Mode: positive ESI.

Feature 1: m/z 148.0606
56.0503 9% C3H6N+ / 84.0452 100% C4H6NO+ / 102.0555 26% C4H8NO2+ / 128.9231 7% / 130.0504 23% C5H8NO3+ /
143.0934 6%
Assignment: Composition C5H10NO4+; not identified further. Observed at 1.6 min.

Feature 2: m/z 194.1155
58.0659 30% C3H8N+ / 82.9339 4% / 91.0545 8% C7H7+ / 105.0699 4% C8H9+ / 107.0494 11% C7H7O+ /
108.9614 9% / 109.9589 5% / 118.9546 4% / 120.0810 49% C8H10N+ / 124.8336 3% /
130.0636 3% / 135.0441 48% / 139.9086 3% / 141.9695 5% / 148.0755 8% /
149.0595 3% / 168.8813 3% / 194.1165 100% C9H17NNaO2+ (precursor)
Assignment: Composition C9H17NNaO2+; not identified further. This ion alone may not settle the call. Observed at 5.3 min.

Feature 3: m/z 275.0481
86.0064 9% C3H4NS+ / 132.0112 15% C4H6NO2S+ / 144.0444 100% C9H6NO+ / 275.0471 14% C13H11N2O3S+ (precursor)
Assignment: C13H11N2O3S+; most likely C13H10N2O3S as [M+H]+. No structure assigned. Observed at 6.3 min.
Candidates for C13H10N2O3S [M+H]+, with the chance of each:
  Indolokine A4, O=C(C1=NC(C(=O)O)CS1)c1c[nH]c2ccccc12, p=0.49
  none of these, p=0.51

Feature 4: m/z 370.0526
97.0293 9% C5H5O2+ / 109.1014 3% / 110.0719 10% / 119.0107 18% C5H4NaO2+ / 120.9667 34% /
135.1172 4% / 136.0622 13% C5H6N5+ protonated adenine / 158.0441 50% C5H5N5Na+ / 161.1320 5% / 234.9986 12% /
250.0939 13% / 272.0762 5% / 370.0526 100% C10H14N5NaO7P+ (precursor)
Assignment: Level 2: adenosine 5'-monophosphate | C10H14N5O7P | [M+Na]+ | c1nc2c(N)ncnc2n1C1OC(COP(=O)(O)O)C(O)C1O. Observed at 1.2 min.

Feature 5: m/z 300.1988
55.0550 30% C4H7+ / 67.0550 41% C5H7+ / 69.0705 42% C5H9+ / 79.0548 86% C6H7+ / 81.0705 62% C6H9+ /
83.0497 14% C5H7O+ / 83.0862 14% C6H11+ / 91.0547 17% C7H7+ / 93.0703 100% C7H9+ / 95.0860 30% C7H11+ /
107.0858 49% C8H11+ / 109.1015 13% C8H13+ / 121.1013 40% C9H13+ / 123.1171 17% C9H15+ / 139.0758 14% C8H11O2+ /
161.1324 12% C12H17+ / 163.1480 91% C12H19+ / 187.1476 15% / 205.1591 12% C14H21O+ / 223.1690 16% C14H23O2+ /
283.1722 97% C16H27O2S+ / 300.1989 29% C16H30NO2S+ (precursor)
Assignment: Composition C16H30NO2S+; not identified further. Observed at 6.5 min.

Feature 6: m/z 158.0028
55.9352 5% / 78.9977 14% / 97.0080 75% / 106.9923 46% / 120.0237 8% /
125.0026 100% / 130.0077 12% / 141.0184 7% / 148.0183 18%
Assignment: Unassigned. Observed at 6.8 min.

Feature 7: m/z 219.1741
133.1008 7% C10H13+ / 143.0789 6% / 191.0138 6% / 203.1429 28% C14H19O+ / 219.1740 100% C15H23O+ (precursor)
Assignment: Composition C15H23O+; not identified further. Observed at 5.8 min.

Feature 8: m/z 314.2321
60.0815 12% C3H10N+ / 68.8802 5% / 85.0289 100% C4H5O2+ / 314.2317 32% C17H32NO4+ (precursor)
Assignment: Composition C17H32NO4+; not identified further. Likely class: Fatty Acyls. Observed at 6.0 min.

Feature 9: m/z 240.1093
69.0737 8% / 86.0353 6% / 96.0563 8% / 98.0720 6% / 106.9120 6% /
121.0519 5% / 127.0614 8% C4H7N4O+ / 149.1708 6% / 154.0725 15% C5H8N5O+ / 165.0648 81% C6H7N5O+• /
166.0728 27% C6H8N5O+ / 168.0885 57% C6H10N5O+ / 178.0723 11% C7H8N5O+ / 179.0806 37% C7H9N5O+• / 180.0883 20% C7H10N5O+ /
195.0754 19% C7H9N5O2+• / 196.0834 100% C7H10N5O2+ / 216.9917 6% / 222.0990 35% C9H12N5O2+ / 223.0682 13% /
240.1121 91% C9H14N5O3+ (precursor)
Assignment: [M+H]+ of Dihydrobiopterin (C9H13N5O3); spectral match. CC(O)C(O)C1=Nc2c(O)nc(=N)[nH]c2NC1. Compound class: Organoheterocyclic compounds > Pteridines and derivatives. Observed at 1.4 min.

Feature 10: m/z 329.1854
64.9542 5% / 68.9933 10% / 70.0295 9% C3H4NO+ / 92.8829 5% / 95.0858 6% C7H11+ /
140.1067 14% C8H14NO+ / 144.0807 100% C10H10N+ / 186.1128 12% C9H16NO3+ / 288.0041 6% / 329.1865 14% C19H25N2O3+ (precursor)
Assignment: C19H25N2O3+; most likely C19H24N2O3 as [M+H]+. No structure assigned. Observed at 6.0 min.

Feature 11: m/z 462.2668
55.0551 6% C4H7+ / 67.0549 6% C5H7+ / 81.0704 8% C6H9+ / 91.0548 5% C7H7+ / 93.0703 5% C7H9+ /
95.0861 6% C7H11+ / 105.0702 8% C8H9+ / 107.0859 9% C8H11+ / 119.0858 7% C9H11+ / 126.0221 40% C2H8NO3S+ /
145.1014 6% C11H13+ / 157.1011 8% C12H13+ / 159.1172 7% C12H15+ / 185.1325 6% C14H17+ / 199.1479 6% C15H19+ /
208.0634 6% / 209.1323 10% C16H17+ / 213.1633 6% / 227.1429 8% C16H19O+ / 319.2398 7% /
337.2531 13% C24H33O+ / 462.2668 100% C26H40NO4S+ (precursor)
Assignment: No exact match. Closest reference: (((7a,12b)-7,12-dihydroxy-24-oxocholan-24-yl)amino)ethanesulfonic acid, CC(CCC(=O)NCCS(=O)(=O)O)C1CCC2C3C(O)CC4CCCCC4(C)C3CC(O)C12C ([M+H-2H2O]+ 464.2829), shifted by -2.0157 (-H2). Ion formula C26H40NO4S+. Observed at 6.2 min.

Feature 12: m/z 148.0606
84.0452 100% C4H6NO+ / 85.0487 17% / 102.0555 23% C4H8NO2+ / 130.0505 23% C5H8NO3+ / 148.0616 5% C5H10NO4+ (precursor)
Assignment: Level 2: glutamic acid | C5H9NO4 | [M+H]+ | NC(CCC(=O)O)C(=O)O. Observed at 0.9 min.

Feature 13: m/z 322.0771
56.0504 45% C3H6N+ / 67.0186 4% C4H3O+ / 84.0451 100% C4H6NO+ / 85.0290 18% C4H5O2+ / 102.0554 16% C4H8NO2+ /
129.0183 10% C5H5O4+ / 130.0503 23% C5H8NO3+ / 138.0185 9% C6H4NO3+ / 150.0557 5% C8H8NO2+ / 152.0347 6% C7H6NO3+ /
166.0499 19% C8H8NO3+ / 174.0399 13% C6H8NO5+ / 176.0345 12% C9H6NO3+ / 194.0452 49% C9H8NO4+ / 212.0555 44% C9H10NO5+ /
222.0399 5% C10H8NO5+ / 240.0504 16% C10H10NO6+ / 258.0612 36% C10H12NO7+ / 276.0720 30% C10H14NO8+ / 286.0547 19% /
304.0665 23% C11H14NO9+ / 322.0761 10% C11H16NO10+ (precursor)
Assignment: C11H16NO10+; most likely C11H15NO10 as [M+H]+. No structure assigned. Likely class: Carboxylic acids and derivatives. Observed at 1.5 min.
Candidates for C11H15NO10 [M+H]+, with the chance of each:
  O=C(O)CCC(NC(=O)CC(O)(CC(=O)O)C(=O)O)C(=O)O, p=0.30
  O=C(O)CCC(NC(=O)C(O)(CC(=O)O)CC(=O)O)C(=O)O, p=0.23
  NC(CCC(=O)O)C(=O)OC(CC(=O)O)(CC(=O)O)C(=O)O, p=0.05
  none of these, p=0.42

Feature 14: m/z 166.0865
84.9602 12% / 103.0544 5% C8H7+ / 120.0809 100% C8H10N+ / 142.9668 15% / 166.0868 7% C9H12NO2+ (precursor)
Assignment: Composition C9H12NO2+; not identified further. Likely class: Carboxylic acids and derivatives. Observed at 4.5 min.

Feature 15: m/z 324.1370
69.0453 11% C3H5N2+ / 79.0549 6% C6H7+ / 87.0268 9% C4H7S+ / 91.0547 14% C7H7+ / 100.0395 8% C4H6NO2+ /
106.0654 63% C7H8N+ / 114.0373 19% C5H8NS+ / 128.0527 22% C6H10NS+ / 132.0804 6% C9H10N+ / 134.0601 7% C8H8NO+ /
147.0917 20% C9H11N2+ / 151.0862 5% C8H11N2O+ / 160.0426 24% C6H10NO2S+ / 174.0586 21% C7H12NO2S+ / 175.0865 18% C10H11N2O+ /
189.0687 16% / 191.0849 7% C7H15N2O2S+ / 216.0838 6% C13H14NS+ / 262.0893 5% C14H16NO2S+ / 279.1149 5% /
307.1104 21% / 324.1371 100% C15H22N3O3S+ (precursor)
Assignment: Composition C15H22N3O3S+; not identified further. Likely class: Carboxylic acids and derivatives. Observed at 4.6 min.

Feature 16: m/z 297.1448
60.0453 10% C2H6NO+ / 67.0551 12% C5H7+ / 69.0707 5% C5H9+ / 84.0815 84% C5H10N+ / 85.0656 9% C5H9O+ /
93.0704 4% C7H9+ / 95.0499 4% C6H7O+ / 102.0923 4% C5H12NO+ / 108.0449 17% C6H6NO+ / 126.0553 24% C6H8NO2+ /
126.0916 11% C7H12NO+ / 130.0866 25% C6H12NO2+ / 297.1450 100% C14H21N2O5+ (precursor)
Assignment: Composition C14H21N2O5+; not identified further. Likely class: Carboxylic acids and derivatives. Observed at 1.8 min.
Candidates, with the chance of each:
  CC(=O)NC(CCCC[n+]1ccc(CO)c(O)c1)C(=O)O as [M]+, p=0.10
  CC(=O)NC(CCCC[n+]1cc(O)cc(CO)c1)C(=O)O as [M]+, p=0.08
  CC(=O)NC(CCCC[n+]1cc([O-])ccc1CO)C(=O)O as [M]+, p=0.07
  none of these, p=0.75

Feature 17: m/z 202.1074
55.0186 13% C3H3O+ / 57.0708 21% C4H9+ / 67.0550 18% C5H7+ / 69.0705 8% C5H9+ / 70.0294 13% C3H4NO+ /
72.0453 18% C3H6NO+ / 73.0293 18% C3H5O2+ / 85.0653 6% C5H9O+ / 86.0969 11% C5H12N+ / 87.0807 8% C5H11O+ /
95.0498 13% C6H7O+ / 97.0085 7% / 98.0242 19% C4H4NO2+ / 116.0345 43% C4H6NO3+ / 124.0761 23% C7H10NO+ /
130.0863 7% C6H12NO2+ / 133.0079 10% / 142.0865 20% C7H12NO2+ / 160.0968 7% C7H14NO3+ / 161.0026 13% /
184.0965 41% C9H14NO3+ / 202.1073 100% C9H16NO4+ (precursor)
Assignment: Composition C9H16NO4+; not identified further. Likely class: Organooxygen compounds. Observed at 4.5 min.

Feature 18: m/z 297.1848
67.0549 9% C5H7+ / 80.0687 6% / 89.1099 6% / 93.0703 12% C7H9+ / 95.0861 9% C7H11+ /
131.0858 8% C10H11+ / 145.1013 25% C11H13+ / 195.1172 13% C15H15+ / 236.1563 12% C18H20+• / 251.1796 14% C19H23+ /
256.2635 8% / 279.2330 13% / 297.1842 100% C20H25O2+ (precursor)
Assignment: Composition C20H25O2+; not identified further. Observed at 6.5 min.

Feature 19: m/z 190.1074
69.0706 100% C5H9+ / 73.0656 14% C4H9O+ / 76.0400 71% C2H6NO2+ / 79.0548 6% C6H7+ / 97.0650 14% C6H9O+ /
105.9634 10% / 115.0754 22% C6H11O2+ / 116.9665 8% / 121.9664 4% / 139.9821 9% /
166.9811 6% / 167.9771 16% / 172.0971 8% C8H14NO3+
Assignment: Composition C8H16NO4+; not identified further. Likely class: Carboxylic acids and derivatives. Observed at 4.3 min.

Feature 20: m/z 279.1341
57.0706 12% / 70.0659 51% C4H8N+ / 86.0608 10% / 91.0547 19% C7H7+ / 116.0708 83% C5H10NO2+ /
119.0492 13% C8H7O+ / 120.0809 54% C8H10N+ / 132.0657 36% / 136.0757 100% C8H10NO+ / 149.0234 35% C8H5O3+ /
279.1337 52% C14H19N2O4+ (precursor)
Assignment: Formula C14H18N2O4, ion [M+H]+. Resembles tyrosyl-proline (NC(Cc1ccc(O)cc1)C(=O)N1CCCC1C(=O)O) but not peak for peak; possibly an isomer. Belongs to Organic acids and derivatives / Carboxylic acids and derivatives. Observed at 4.4 min.

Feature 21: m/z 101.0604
55.0551 100% C4H7+ / 56.0504 4% / 59.0500 25% C3H7O+ / 83.0499 29% C5H7O+ / 85.0292 5% C4H5O2+ /
101.0603 21% C5H9O2+ (precursor)
Assignment: C5H9O2+; most likely C5H8O2 as [M+H]+. No structure assigned. Observed at 0.1 min.
Candidates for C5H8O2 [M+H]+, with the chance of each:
  5-valerolactone, O=C1CCCCO1, p=0.24
  pent-2-enoic acid, CCC=CC(=O)O, p=0.09
  4-ethyloxetan-2-one, CCC1CC(=O)O1, p=0.05
  none of these, p=0.62

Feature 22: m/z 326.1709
71.0862 12% C5H11+ / 81.0454 3% C4H5N2+ / 83.0609 5% C4H7N2+ / 84.0815 6% C5H10N+ / 86.0968 8% C5H12N+ /
93.0366 3% / 95.0608 7% C5H7N2+ / 99.0806 4% C6H11O+ / 110.0718 23% C5H8N3+ / 262.1552 5% C14H20N3O2+ /
265.1543 4% C14H21N2O3+ / 280.1652 69% C14H22N3O3+ / 280.1960 5% / 326.1713 100% C15H24N3O5+ (precursor)
Assignment: C15H24N3O5+; most likely C15H23N3O5 as [M+H]+. No structure assigned. Observed at 4.8 min.
Candidates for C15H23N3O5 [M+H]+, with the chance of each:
  O=C(O)CCCCCCCC(=O)NC(Cc1cnc[nH]1)C(=O)O (in silico), p=0.15
  none of these, p=0.85

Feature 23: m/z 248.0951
53.0395 4% C4H5+ / 61.0115 5% C2H5S+ / 67.0549 5% C5H7+ / 76.0400 9% / 79.0549 39% C6H7+ /
81.0343 5% C5H5O+ / 81.0703 14% C6H9+ / 83.0497 28% C5H7O+ / 95.0495 15% C6H7O+ / 107.0495 100% C7H7O+ /
109.0286 9% C6H5O2+ / 109.0652 16% C7H9O+ / 111.0443 6% C6H7O2+ / 125.0598 13% C7H9O2+ / 135.0443 36% C8H7O2+ /
137.0598 22% C8H9O2+ / 153.0544 19% C8H9O3+ / 171.0650 41% C8H11O4+ / 184.0967 6% C9H14NO3+ / 212.0926 12% C10H14NO4+ /
231.0683 69% C10H15O4S+ / 248.0948 17% C10H18NO4S+ (precursor)
Assignment: Composition C10H18NO4S+; not identified further. Observed at 4.5 min.

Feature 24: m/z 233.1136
55.0550 8% C4H7+ / 70.0296 34% C3H4NO+ / 72.0816 100% C4H10N+ / 74.0244 30% C2H4NO2+ / 118.0864 23% C5H12NO2+ /
141.1021 6% C7H13N2O+ / 187.1079 44% C8H15N2O3+ / 233.1143 17% C9H17N2O5+ (precursor)
Assignment: C9H17N2O5+; most likely C9H16N2O5 as [M+H]+. No structure assigned. Observed at 2.0 min.
Candidates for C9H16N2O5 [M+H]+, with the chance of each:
  CC(C)C(NC(=O)CC(N)C(=O)O)C(=O)O, p=0.46
  Aspartyl-Valine, CC(C)C(NC(=O)C(N)CC(=O)O)C(=O)O, p=0.17
  none of these, p=0.37

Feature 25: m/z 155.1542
55.0551 9% C4H7+ / 72.9377 21% / 73.0767 70% C3H9N2+ / 83.0860 5% C6H11+ / 90.9481 6% /
113.9638 17% / 131.9742 8% / 155.1541 100% C9H19N2+ (precursor)
Assignment: Composition C9H19N2+; not identified further. Likely class: Organonitrogen compounds. Observed at 4.7 min.

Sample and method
Sample origin: Mus musculus domesticus
Mass spectrometer: Q Exactive
Study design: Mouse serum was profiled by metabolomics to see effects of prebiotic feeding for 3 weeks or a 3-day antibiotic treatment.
Run details: material: serum
Project: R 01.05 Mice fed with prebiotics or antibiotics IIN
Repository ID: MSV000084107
